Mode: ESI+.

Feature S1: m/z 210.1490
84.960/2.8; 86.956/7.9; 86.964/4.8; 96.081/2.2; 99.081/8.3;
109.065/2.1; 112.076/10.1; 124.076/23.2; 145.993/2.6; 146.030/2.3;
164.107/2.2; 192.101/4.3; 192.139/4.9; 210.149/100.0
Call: The ion is C12H20NO2+. Retention time: 4.1 min.
Peak formulas, by exact mass: m/z 96.081 C6H10N+; m/z 99.081 C6H11O+; m/z 109.065 C7H9O+; m/z 112.076 C6H10NO+ (loss of C6H10O); m/z 124.076 C7H10NO+ (loss of C5H10O); m/z 164.107 C10H14NO+ (loss of C2H6O); m/z 192.139 C12H18NO+ (loss of H2O); m/z 210.149 precursor

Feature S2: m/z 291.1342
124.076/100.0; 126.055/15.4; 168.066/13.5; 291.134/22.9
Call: The ion is C15H19N2O4+. Retention time: 4.2 min.
Peak formulas, by exact mass: m/z 124.076 C7H10NO+; m/z 126.055 C6H8NO2+; m/z 168.066 C8H10NO3+; m/z 291.134 precursor

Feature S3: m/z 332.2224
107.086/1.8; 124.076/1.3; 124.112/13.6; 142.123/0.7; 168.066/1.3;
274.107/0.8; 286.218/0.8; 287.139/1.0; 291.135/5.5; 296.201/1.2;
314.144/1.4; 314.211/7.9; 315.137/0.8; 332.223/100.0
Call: The ion is C20H30NO3+. Retention time: 4.2 min.
Peak formulas, by exact mass: m/z 107.086 C8H11+; m/z 124.076 C7H10NO+; m/z 124.112 C8H14N+; m/z 142.123 C8H16NO+; m/z 168.066 C8H10NO3+; m/z 286.218 C19H28NO+ (loss of CH2O2); m/z 296.201 C20H26NO+ (loss of 2 H2O); m/z 314.211 C20H28NO2+ (loss of H2O); m/z 332.223 precursor

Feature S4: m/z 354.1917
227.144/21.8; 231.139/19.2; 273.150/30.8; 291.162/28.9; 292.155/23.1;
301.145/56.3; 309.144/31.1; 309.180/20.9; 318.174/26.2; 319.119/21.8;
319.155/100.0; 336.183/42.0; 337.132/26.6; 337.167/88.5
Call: The ion is C18H28NO6+. Retention time: 4.2 min.
Peak formulas, by exact mass: m/z 227.144 C16H19O+; m/z 231.139 C15H19O2+; m/z 273.150 C17H21O3+ (loss of CH7NO3); m/z 292.155 C16H22NO4+ (loss of C2H6O2); m/z 301.145 C18H21O4+ (loss of 2 H2O + NH3); m/z 319.155 C18H23O5+ (loss of H2O + NH3)

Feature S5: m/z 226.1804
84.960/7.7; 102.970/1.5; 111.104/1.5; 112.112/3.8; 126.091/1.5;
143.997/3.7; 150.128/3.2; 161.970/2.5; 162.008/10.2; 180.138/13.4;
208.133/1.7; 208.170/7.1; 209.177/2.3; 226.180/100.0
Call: Likely formula C13H23NO2 ([M+H]+, ion C13H24NO2+). Retention time: 4.2 min.
Peak formulas, by exact mass: m/z 112.112 C7H14N+; m/z 126.091 C7H12NO+; m/z 150.128 C10H16N+ (loss of C3H8O2); m/z 180.138 C11H18NO+ (loss of C2H6O); m/z 208.170 C13H22NO+ (loss of H2O); m/z 226.180 precursor

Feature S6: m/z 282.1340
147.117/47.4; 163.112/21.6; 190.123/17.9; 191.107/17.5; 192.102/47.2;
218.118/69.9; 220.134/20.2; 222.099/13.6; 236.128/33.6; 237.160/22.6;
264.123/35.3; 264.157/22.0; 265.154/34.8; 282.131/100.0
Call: The ion is C14H20NO5+. Retention time: 4.2 min.
Peak formulas, by exact mass: m/z 147.117 C11H15+; m/z 163.112 C11H15O+; m/z 190.123 C12H16NO+ (loss of C2H4O4); m/z 191.107 C12H15O2+ (loss of C2H5NO3); m/z 192.102 C11H14NO2+ (loss of C3H6O3); m/z 218.118 C13H16NO2+ (loss of CH2O2 + H2O); m/z 220.134 C13H18NO2+ (loss of CH2O3); m/z 236.128 C13H18NO3+ (loss of CH2O2); m/z 264.123 C14H18NO4+ (loss of H2O); m/z 282.131 precursor

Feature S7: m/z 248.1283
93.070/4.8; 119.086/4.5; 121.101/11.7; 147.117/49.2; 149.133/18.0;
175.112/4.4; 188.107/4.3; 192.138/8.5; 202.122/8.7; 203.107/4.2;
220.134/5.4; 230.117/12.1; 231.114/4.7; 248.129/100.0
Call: The ion is C14H18NO3+. Retention time: 4.3 min.
Peak formulas, by exact mass: m/z 93.070 C7H9+; m/z 119.086 C9H11+; m/z 121.101 C9H13+; m/z 147.117 C11H15+; m/z 149.133 C11H17+ (loss of C3HNO3); m/z 175.112 C12H15O+ (loss of C2H3NO2); m/z 188.107 C12H14NO+ (loss of C2H4O2); m/z 192.138 C12H18NO+ (loss of C2O2); m/z 202.122 C13H16NO+ (loss of CH2O2); m/z 203.107 C13H15O2+ (loss of CH3NO); m/z 220.134 C13H18NO2+ (loss of CO); m/z 230.117 C14H16NO2+ (loss of H2O); m/z 248.129 precursor

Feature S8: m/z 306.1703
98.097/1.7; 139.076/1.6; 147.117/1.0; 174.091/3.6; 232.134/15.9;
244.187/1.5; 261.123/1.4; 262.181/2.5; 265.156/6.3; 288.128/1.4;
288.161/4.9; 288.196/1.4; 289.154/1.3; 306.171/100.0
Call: The ion is C17H24NO4+. Retention time: 4.3 min.
Peak formulas, by exact mass: m/z 98.097 C6H12N+; m/z 139.076 C8H11O2+; m/z 147.117 C11H15+; m/z 174.091 C11H12NO+; m/z 232.134 C14H18NO2+ (loss of C3H6O2); m/z 262.181 C16H24NO2+ (loss of CO2); m/z 306.171 precursor

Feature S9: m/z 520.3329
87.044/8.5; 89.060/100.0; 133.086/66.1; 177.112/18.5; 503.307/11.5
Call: [M+NH4]+, C22H46O12, C(COCCOCCO)OCCOCCOCCOCCOCCOCCOCCOCCO, undecaethylene glycol [level 2]. Belongs to Organic oxygen compounds / Organooxygen compounds. Retention time: 4.3 min.
Peak formulas, by exact mass: m/z 87.044 C4H7O2+; m/z 89.060 C4H9O2+ from *CCOCCO; m/z 133.086 C6H13O3+ from *CCOCCOCCO; m/z 177.112 C8H17O4+ from *CCOCCOCCOCCO; m/z 503.307 C22H47O12+ (loss of NH3)

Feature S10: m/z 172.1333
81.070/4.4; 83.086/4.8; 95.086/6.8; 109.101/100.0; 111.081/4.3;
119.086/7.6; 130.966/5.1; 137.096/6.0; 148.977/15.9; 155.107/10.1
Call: The ion is C9H18NO2+. Retention time: 4.4 min.
Peak formulas, by exact mass: m/z 81.070 C6H9+ (loss of C3H9NO2); m/z 83.086 C6H11+ (loss of C3H7NO2); m/z 95.086 C7H11+ (loss of C2H7NO2); m/z 109.101 C8H13+ (loss of CH5NO2); m/z 111.081 C7H11O+ (loss of C2H7NO); m/z 119.086 C9H11+ (loss of 2 H2O + NH3); m/z 137.096 C9H13O+ (loss of H2O + NH3); m/z 155.107 C9H15O2+ (loss of NH3)

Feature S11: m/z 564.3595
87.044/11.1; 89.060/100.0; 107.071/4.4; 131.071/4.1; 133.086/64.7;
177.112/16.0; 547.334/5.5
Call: Tentative: dodecaethylene glycol (C24H50O13, [M+NH4]+), OCCOCCOCCOCCOCCOCCOCCOCCOCCOCCOCCOCCO, or a close isomer. Retention time: 4.5 min.
Peak formulas, by exact mass: m/z 87.044 C4H7O2+; m/z 89.060 C4H9O2+; m/z 131.071 C6H11O3+; m/z 133.086 C6H13O3+; m/z 177.112 C8H17O4+; m/z 547.334 C24H51O13+ (loss of NH3)

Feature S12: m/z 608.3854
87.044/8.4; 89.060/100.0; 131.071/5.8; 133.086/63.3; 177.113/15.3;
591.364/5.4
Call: Level 3: C26H54O14 | [M+NH4]+ | HO-PEG13-OH or isomer | C(COCCOCCOCCOCCOCCOCCOCCO)OCCOCCOCCOCCOCCO. Retention time: 4.6 min.
Peak formulas, by exact mass: m/z 87.044 C4H7O2+; m/z 89.060 C4H9O2+; m/z 133.086 C6H13O3+; m/z 177.113 C8H17O4+

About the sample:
Source given for the study: environmental samples
Mass spectrometer: Q Exactive
Material: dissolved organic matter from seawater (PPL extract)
Extract: solid phase extraction (PPL), methanol
Method: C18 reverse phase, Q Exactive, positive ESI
Study: Lab ETNP 2017 and 2018
Accession: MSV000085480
